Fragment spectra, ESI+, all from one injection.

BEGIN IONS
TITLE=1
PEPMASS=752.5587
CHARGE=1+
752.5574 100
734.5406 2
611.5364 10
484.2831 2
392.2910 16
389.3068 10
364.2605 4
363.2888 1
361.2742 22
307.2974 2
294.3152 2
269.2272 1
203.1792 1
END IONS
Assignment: Lipid PE O-38:5 (C43H78NO7P, [M+H]+); chains and positions are not fixed. Estimated probability 0.97. Eluted at 7.2 min.
Peak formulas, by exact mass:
752.5574: C43H79NO7P+ precursor
611.5364: C41H71O3+
484.2831: C25H43NO6P+
392.2910: C20H43NO4P+
389.3068: C25H41O3+
364.2605: C18H39NO4P+
361.2742: C23H37O3+
294.3152: C20H40N+
269.2272: C20H29+

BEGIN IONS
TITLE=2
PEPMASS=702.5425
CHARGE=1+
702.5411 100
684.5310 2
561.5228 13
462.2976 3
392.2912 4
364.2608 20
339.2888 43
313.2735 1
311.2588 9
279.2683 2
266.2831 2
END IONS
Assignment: Likely formula C39H76NO7P ([M+H]+, ion C39H77NO7P+). Likely class: Glycerophospholipids. Estimated probability 1.00. Eluted at 7.2 min.
Peak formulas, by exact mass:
702.5411: C39H77NO7P+ precursor
684.5310: C39H75NO6P+ loss of H2O
561.5228: C37H69O3+
462.2976: C23H45NO6P+
392.2912: C20H43NO4P+
364.2608: C18H39NO4P+
339.2888: C21H39O3+
311.2588: C19H35O3+
279.2683: C19H35O+

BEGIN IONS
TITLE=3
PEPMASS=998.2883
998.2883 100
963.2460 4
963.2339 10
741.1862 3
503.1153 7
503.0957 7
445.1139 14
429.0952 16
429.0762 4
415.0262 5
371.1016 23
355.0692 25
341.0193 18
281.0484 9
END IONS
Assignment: No confident match or formula. Eluted at 7.3 min.

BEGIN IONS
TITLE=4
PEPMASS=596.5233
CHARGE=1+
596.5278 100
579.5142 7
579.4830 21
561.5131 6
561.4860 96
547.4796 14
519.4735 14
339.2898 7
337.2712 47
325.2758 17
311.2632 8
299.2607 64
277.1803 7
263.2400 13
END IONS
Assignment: Composition C36H70NO5+; not identified further. Likely class: Glycerolipids. Estimated probability 1.00. Eluted at 7.3 min.
Peak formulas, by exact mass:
596.5278: C36H70NO5+ precursor
561.4860: C36H65O4+ loss of H2O + NH3
339.2898: C21H39O3+
325.2758: C23H35N+•
299.2607: C21H33N+•
277.1803: C17H25O3+

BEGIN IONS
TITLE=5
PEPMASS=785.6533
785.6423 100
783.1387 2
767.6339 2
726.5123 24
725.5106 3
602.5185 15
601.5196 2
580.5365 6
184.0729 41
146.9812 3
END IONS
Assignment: Unknown. Eluted at 7.3 min.

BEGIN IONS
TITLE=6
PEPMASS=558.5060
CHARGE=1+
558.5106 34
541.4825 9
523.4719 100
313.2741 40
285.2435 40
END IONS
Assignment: Head-group and chain ions give diacylglycerol: DG 14:0_16:0, C33H64O5, [M+NH4]+. The spectrum gives chain length, not branching or attachment site. Eluted at 7.4 min.
Peak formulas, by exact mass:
558.5106: C33H68NO5+ precursor
541.4825: C33H65O5+ loss of NH3
523.4719: C33H63O4+ loss of H2O + NH3
313.2741: C19H37O3+
285.2435: C17H33O3+

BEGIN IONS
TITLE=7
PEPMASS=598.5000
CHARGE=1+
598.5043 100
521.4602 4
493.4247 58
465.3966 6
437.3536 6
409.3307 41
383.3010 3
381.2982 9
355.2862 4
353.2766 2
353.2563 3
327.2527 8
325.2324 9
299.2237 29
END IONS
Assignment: Composition C35H68NO6+; not identified further. Likely class: Glycerolipids. Estimated probability 0.92. Eluted at 7.4 min.
Peak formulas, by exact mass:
598.5043: C35H68NO6+ precursor
493.4247: C31H57O4+
409.3307: C25H45O4+
381.2982: C23H41O4+
355.2862: C21H39O4+
327.2527: C19H35O4+
299.2237: C20H29NO+•

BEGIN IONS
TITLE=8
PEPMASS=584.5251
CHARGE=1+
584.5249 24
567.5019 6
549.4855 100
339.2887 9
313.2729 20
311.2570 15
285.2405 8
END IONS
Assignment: Lipid: DG 32:1 (C35H66O5, [M+NH4]+). Eluted at 7.5 min.
Peak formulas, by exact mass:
584.5249: C35H70NO5+ precursor
549.4855: C35H65O4+ loss of H2O + NH3
339.2887: C21H39O3+
313.2729: C19H37O3+
311.2570: C19H35O3+

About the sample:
Method: QTOF positive mode
Run type: pooled QC
Project: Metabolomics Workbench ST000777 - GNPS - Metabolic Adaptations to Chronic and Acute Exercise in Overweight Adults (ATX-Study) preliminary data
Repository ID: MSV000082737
